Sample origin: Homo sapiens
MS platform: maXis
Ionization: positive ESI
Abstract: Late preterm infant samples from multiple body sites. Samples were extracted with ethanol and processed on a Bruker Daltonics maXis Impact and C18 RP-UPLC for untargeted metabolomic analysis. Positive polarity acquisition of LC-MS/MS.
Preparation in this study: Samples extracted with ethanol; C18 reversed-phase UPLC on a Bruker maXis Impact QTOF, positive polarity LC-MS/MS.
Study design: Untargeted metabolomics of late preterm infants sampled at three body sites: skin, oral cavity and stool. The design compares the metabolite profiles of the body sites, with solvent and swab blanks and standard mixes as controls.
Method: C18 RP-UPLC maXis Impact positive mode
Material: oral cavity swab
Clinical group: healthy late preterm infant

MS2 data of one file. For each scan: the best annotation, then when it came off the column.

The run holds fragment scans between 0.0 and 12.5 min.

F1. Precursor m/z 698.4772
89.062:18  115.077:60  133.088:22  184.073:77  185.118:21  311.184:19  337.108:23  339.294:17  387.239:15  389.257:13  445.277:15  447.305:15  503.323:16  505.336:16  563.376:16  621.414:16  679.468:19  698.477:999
Lipid: PC 30:4 (C38H68NO8P, [M+H]+). It comes off at 9.2 min.
Peak formulas, by exact mass: 115.077 = C6H11O2+; 184.073 = C5H15NO4P+; 185.118 = C10H17O3+; 311.184 = C17H27O5+; 447.305 = C27H44O3P+; 505.336 = C26H50O7P+; 563.376 = C29H56O8P+; 698.477 = C38H69NO8P+ precursor

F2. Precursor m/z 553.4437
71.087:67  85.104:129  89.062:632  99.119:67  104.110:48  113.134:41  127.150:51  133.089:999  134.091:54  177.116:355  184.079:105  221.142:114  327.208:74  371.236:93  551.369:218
Composition C28H61N2O8+; not identified further. This ion alone may not settle the call. Confidence 0.93. It comes off at 7.3 min.
Peak formulas, by exact mass: 71.087 = C5H11+; 99.119 = C7H15+; 113.134 = C8H17+; 127.150 = C9H19+; 371.236 = C15H35N2O8+

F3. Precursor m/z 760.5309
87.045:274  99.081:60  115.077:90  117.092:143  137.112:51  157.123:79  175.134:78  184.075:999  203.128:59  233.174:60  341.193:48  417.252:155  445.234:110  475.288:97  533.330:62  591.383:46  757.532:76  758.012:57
Level 3: PC O-36:8 | C44H74NO7P | [M+H]+. It comes off at 9.8 min.
Peak formulas, by exact mass: 87.045 = C4H7O2+; 99.081 = C6H11O+; 115.077 = C6H11O2+; 117.092 = C6H13O2+; 157.123 = C9H17O2+; 175.134 = C9H19O3+; 203.128 = C10H19O4+; 233.174 = C12H25O4+; 445.234 = C22H38O7P+; 475.288 = C24H44O7P+; 591.383 = C34H56O6P+

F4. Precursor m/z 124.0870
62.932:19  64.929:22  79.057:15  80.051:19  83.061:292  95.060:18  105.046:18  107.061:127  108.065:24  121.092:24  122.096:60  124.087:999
Composition C6H10N3+; not identified further. Likely class: Diazines. Confidence 1.00. It comes off at 12.2 min.
Peak formulas, by exact mass: 80.051 = C5H6N+; 83.061 = C4H7N2+; 95.060 = C5H7N2+; 107.061 = C6H7N2+; 124.087 = C6H10N3+ precursor

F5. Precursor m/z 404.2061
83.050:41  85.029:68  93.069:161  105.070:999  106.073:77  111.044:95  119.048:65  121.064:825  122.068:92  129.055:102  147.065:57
Ion C22H30NO6+, likely [M+NH4]+ of C22H26O6; structure open. Confidence 0.94. It comes off at 5.3 min.
Structure candidates for C22H26O6 [M+NH4]+, most likely first: Cc1ccc(C2OC3COC(c4ccc(C)cc4)OC3C(C(O)CO)O2)cc1 47%; Cc1ccc(C2OCC(C(O)C(O)C3COC(c4ccc(C)cc4)O3)O2)cc1 9%; Cc1ccccc1C1OC2COC(c3ccccc3C)OC2C(C(O)CO)O1 4%; Cc1ccc(C2OCC(C3OC(c4ccc(C)cc4)OC3C(O)CO)O2)cc1 3%; something else 37%
Peak formulas, by exact mass: 83.050 = C5H7O+; 85.029 = C4H5O2+; 93.069 = C7H9+; 105.070 = C8H9+; 111.044 = C6H7O2+; 119.048 = C8H7O+; 121.064 = C8H9O+; 129.055 = C6H9O3+; 147.065 = C6H11O4+
